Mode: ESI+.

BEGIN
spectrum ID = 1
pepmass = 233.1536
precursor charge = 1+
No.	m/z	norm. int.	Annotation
1	69.0701	22	C5H9+
2	73.0283	14	C3H5O2+
3	91.0544	14	C7H7+
4	108.9596	15
5	131.0854	67	C10H11+
6	135.0438	27	C8H7O2+ loss of C7H14
7	145.0645	55	C10H9O+ loss of C5H12O
8	145.1010	34	C11H13+ loss of C4H8O2
9	149.0596	17	C9H9O2+ loss of C6H12
10	157.1015	16	C12H13+ loss of C3H8O2
11	159.0805	28	C11H11O+ loss of C4H10O
12	168.9803	21
13	173.0960	20	C12H13O+ loss of C3H8O
14	177.9801	25
15	191.9965	24
16	197.1322	32	C15H17+ loss of 2 H2O
17	202.0777	48
18	211.2244	16
19	215.1430	100	C15H19O+ loss of H2O
20	233.1535	49	C15H21O2+ precursor
END
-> The ion is C15H21O2+. Retention time: 1359 s. CE 25.

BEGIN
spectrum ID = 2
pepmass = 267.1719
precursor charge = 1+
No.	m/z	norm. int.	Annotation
1	98.9841	100	H4O4P+
2	155.0466	10	C4H12O4P+
3	211.1095	5	C8H20O4P+ loss of C4H8
END
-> Tributyl phosphate, CCCCOP(=O)(OCCCC)OCCCC or a close isomer (C12H27O4P, [M+H]+). Class: Organic phosphoric acids and derivatives. Retention time: 1378 s. CE 25.
Candidates for C12H27O4P [M+H]+, with the chance of each: Tributyl phosphate, CCCCOP(=O)(OCCCC)OCCCC 0.46; other 0.54

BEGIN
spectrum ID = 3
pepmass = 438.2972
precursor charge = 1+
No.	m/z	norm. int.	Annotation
1	142.0264	3	C2H9NO4P+
2	155.0103	6	C3H8O5P+
3	202.0777	6
4	266.2843	82	C18H36N+
5	267.2877	13
6	284.2949	37	C18H38NO+
7	285.2992	4
8	364.2610	8	C18H39NO4P+ loss of C3H6O2
9	420.2870	21	C21H43NO5P+ loss of H2O
10	421.2899	4
11	438.2975	100	C21H45NO6P+ precursor
END
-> Level 3: C21H44NO6P | [M+H]+ | LPE O-16:1 or isomer. Double-bond position and branching are not determined. Compound class: ether lysophosphatidylethanolamine. Retention time: 1398 s. CE 25.

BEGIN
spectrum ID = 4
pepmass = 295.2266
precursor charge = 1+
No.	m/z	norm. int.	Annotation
1	69.0698	6	C5H9+
2	71.0855	19	C5H11+
3	79.0543	11	C6H7+
4	81.0698	15	C6H9+
5	93.0699	24	C7H9+
6	94.0775	6
7	95.0856	16	C7H11+
8	99.0804	21	C6H11O+
9	105.0700	9	C8H9+
10	107.0855	25	C8H11+
11	109.1012	11	C8H13+
12	119.0853	8	C9H11+
13	121.1010	23	C9H13+
14	133.1012	9	C10H13+
15	135.1167	33	C10H15+
16	141.0906	7	C8H13O2+
17	151.1118	11	C10H15O+
18	155.8284	5
19	161.1325	12	C12H17+
20	173.2149	5
21	179.1429	100	C12H19O+
22	180.1461	13
23	202.0777	16
24	277.2164	77	C18H29O2+ loss of H2O
25	278.2194	15
END
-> C18H30O3, [M+H]+: FA 18:3;O or an isomer (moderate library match). Class: fatty acid. Retention time: 1420 s. CE 25.

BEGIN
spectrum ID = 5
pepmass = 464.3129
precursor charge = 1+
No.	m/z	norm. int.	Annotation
1	88.0661	5
2	146.8471	5
3	155.0103	8	C3H8O5P+
4	173.0209	6	C3H10O6P+
5	195.1016	8
6	202.0777	16
7	292.3001	100	C20H38N+
8	293.3036	18
9	306.8015	6
10	310.3102	48	C20H40NO+
11	311.3137	11
12	366.3735	7
13	390.2775	8	C20H41NO4P+ loss of C3H6O2
14	446.3044	20	C23H45NO5P+ loss of H2O
15	452.0629	5
16	464.3140	73	C23H47NO6P+ precursor
END
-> Level 3: C23H46NO6P | [M+H]+ | LPE O-18:2 or isomer. Compound class: ether lysophosphatidylethanolamine. Retention time: 1434 s. CE 25.

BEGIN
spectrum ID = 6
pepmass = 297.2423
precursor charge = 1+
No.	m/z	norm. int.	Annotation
1	71.0856	29	C5H11+
2	74.0208	9
3	79.0444	13
4	81.0700	13	C6H9+
5	95.0856	22	C7H11+
6	99.0803	53	C6H11O+
7	99.0835	9
8	107.0857	12	C8H11+
9	109.1010	13	C8H13+
10	121.1010	14	C9H13+
11	122.1043	11
12	135.1172	11	C10H15+
13	147.1166	50	C11H15+
14	151.9659	10
15	152.8345	9
16	165.1270	25	C11H17O+
17	202.0777	34
18	224.8695	9
19	240.1444	10
20	243.2107	16	C18H27+ loss of 3 H2O
21	249.2867	10
22	256.2638	19
23	260.0215	11
24	261.2213	36	C18H29O+ loss of 2 H2O
25	279.2321	100	C18H31O2+ loss of H2O
26	280.2353	21
END
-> The ion is C18H33O3+. Class: Fatty Acyls. Retention time: 1471 s. CE 25.

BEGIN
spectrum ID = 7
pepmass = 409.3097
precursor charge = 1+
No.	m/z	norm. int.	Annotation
1	71.0074	1
2	202.0777	4
3	210.1317	1
4	233.1908	2	C16H25O+
5	239.1420	1	C17H19O+
6	241.1223	6	C16H17O2+
7	247.2060	5	C17H27O+
8	296.2134	2	C21H28O+•
9	297.1847	9	C20H25O2+
10	353.2473	10	C24H33O2+ loss of C4H8
11	354.2524	2
12	354.9248	1
13	381.3143	3	C27H41O+ loss of CO
14	409.3100	100	C28H41O2+ precursor
END
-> The ion is C28H41O2+. Retention time: 1482 s. CE 25.

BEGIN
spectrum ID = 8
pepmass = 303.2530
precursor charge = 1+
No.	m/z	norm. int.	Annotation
1	69.0700	15	C5H9+
2	71.0856	27	C5H11+
3	81.0699	13	C6H9+
4	85.1012	10	C6H13+
5	95.0855	25	C7H11+
6	97.1012	11	C7H13+
7	109.1012	12	C8H13+
8	111.0150	10
9	123.1167	14	C9H15+
10	148.9921	10
11	150.8978	9
12	150.9304	11
13	150.9512	12
14	202.0777	28
15	211.2055	38	C14H27O+ loss of C3H8O3
16	229.2152	10	C14H29O2+ loss of C3H6O2
17	251.0692	9
18	285.2425	100	C17H33O3+ loss of H2O
19	286.2460	16
END
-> Level 3: C17H34O4 | [M+H]+ | MG 14:0 or isomer. Branching and the place of the chain on the backbone are not determined. Compound class: monoacylglycerol. Retention time: 1523 s. CE 25.

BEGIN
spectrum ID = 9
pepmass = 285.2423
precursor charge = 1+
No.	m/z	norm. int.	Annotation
1	57.0337	6	C3H5O+
2	57.0700	18	C4H9+
3	67.0113	2
4	67.0544	3	C5H7+
5	69.0700	2	C5H9+
6	71.0856	15	C5H11+
7	81.0700	5	C6H9+
8	83.0857	2	C6H11+
9	85.1013	11	C6H13+
10	95.0856	13	C7H11+
11	97.1013	4	C7H13+
12	109.1014	8	C8H13+
13	111.1172	2	C8H15+
14	123.1169	4	C9H15+
15	123.9220	2
16	176.1581	2
17	202.0777	6
18	211.2055	6	C14H27O+ loss of C3H6O2
19	222.9544	2
20	229.2165	5	C14H29O2+ loss of C3H4O
21	285.2424	100	C17H33O3+ precursor
END
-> The ion is C17H33O3+. Class: Glycerolipids. Retention time: 1524 s. CE 25.

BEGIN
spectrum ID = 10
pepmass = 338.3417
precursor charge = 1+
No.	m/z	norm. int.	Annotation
1	67.0543	21	C5H7+
2	69.0699	28	C5H9+
3	71.0855	8	C5H11+
4	81.0699	27	C6H9+
5	83.0856	30	C6H11+
6	89.9469	5
7	93.0697	7	C7H9+
8	95.0855	35	C7H11+
9	97.0647	10	C6H9O+
10	97.1012	27	C7H13+
11	100.0756	7	C5H10NO+
12	107.0861	6	C8H11+
13	108.9819	6
14	109.1010	21	C8H13+
15	111.0805	8	C7H11O+
16	111.1168	14	C8H15+
17	114.0911	8	C6H12NO+
18	121.1012	10	C9H13+
19	123.1167	15	C9H15+
20	135.1169	21	C10H15+
21	137.1320	7	C10H17+
22	149.1324	9	C11H17+
23	163.1478	7	C12H19+
24	166.1475	7
25	202.0777	20
26	266.1815	8
27	278.1996	6
28	299.0606	6
29	303.3062	8
30	321.3156	26	C22H41O+ loss of NH3
31	338.3422	100	C22H44NO+ precursor
END
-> C22H43NO, [M+H]+: FA 22:1 amide or an isomer (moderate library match). Belongs to fatty acid amide. Retention time: 1609 s. CE 25.

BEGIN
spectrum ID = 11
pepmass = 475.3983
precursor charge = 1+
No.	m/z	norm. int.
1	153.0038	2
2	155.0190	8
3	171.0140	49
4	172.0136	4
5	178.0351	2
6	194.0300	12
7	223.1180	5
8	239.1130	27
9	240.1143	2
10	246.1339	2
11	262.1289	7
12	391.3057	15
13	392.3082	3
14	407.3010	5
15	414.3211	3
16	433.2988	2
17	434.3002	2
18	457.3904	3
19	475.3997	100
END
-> Unassigned. Retention time: 1629 s. CE 25.

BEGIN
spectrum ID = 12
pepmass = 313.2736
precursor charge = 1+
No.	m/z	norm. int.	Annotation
1	65.9230	2
2	67.0543	4	C5H7+
3	71.0857	12	C5H11+
4	73.8969	2
5	76.0074	2
6	81.0702	4	C6H9+
7	83.0857	6	C6H11+
8	85.1013	6	C6H13+
9	89.8606	2
10	95.0857	11	C7H11+
11	107.0933	2
12	109.1014	4	C8H13+
13	123.1170	3	C9H15+
14	150.9362	4
15	150.9432	3
16	156.0597	2
17	202.0777	7
18	257.2480	6	C16H33O2+ loss of C3H4O
19	258.2511	3
20	288.2494	2
21	313.2736	100	C19H37O3+ precursor
END
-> The ion is C19H37O3+. Class: Glycerolipids. Retention time: 1678 s. CE 25.

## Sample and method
Species: Homo sapiens
Mass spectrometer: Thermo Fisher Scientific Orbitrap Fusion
Sample: material: breast milk; extract: methanol; clinical group: maternal vitamin D sufficient (25-D >45 ng/mL); sample source: Maternal Breast Milk MS Ionization; vitamin d status: High; chromatography: Reversed phase; Phenomenex Luna C18 (100 mm x 1 mm, 3-micron, 100 angstrom Pore)
Data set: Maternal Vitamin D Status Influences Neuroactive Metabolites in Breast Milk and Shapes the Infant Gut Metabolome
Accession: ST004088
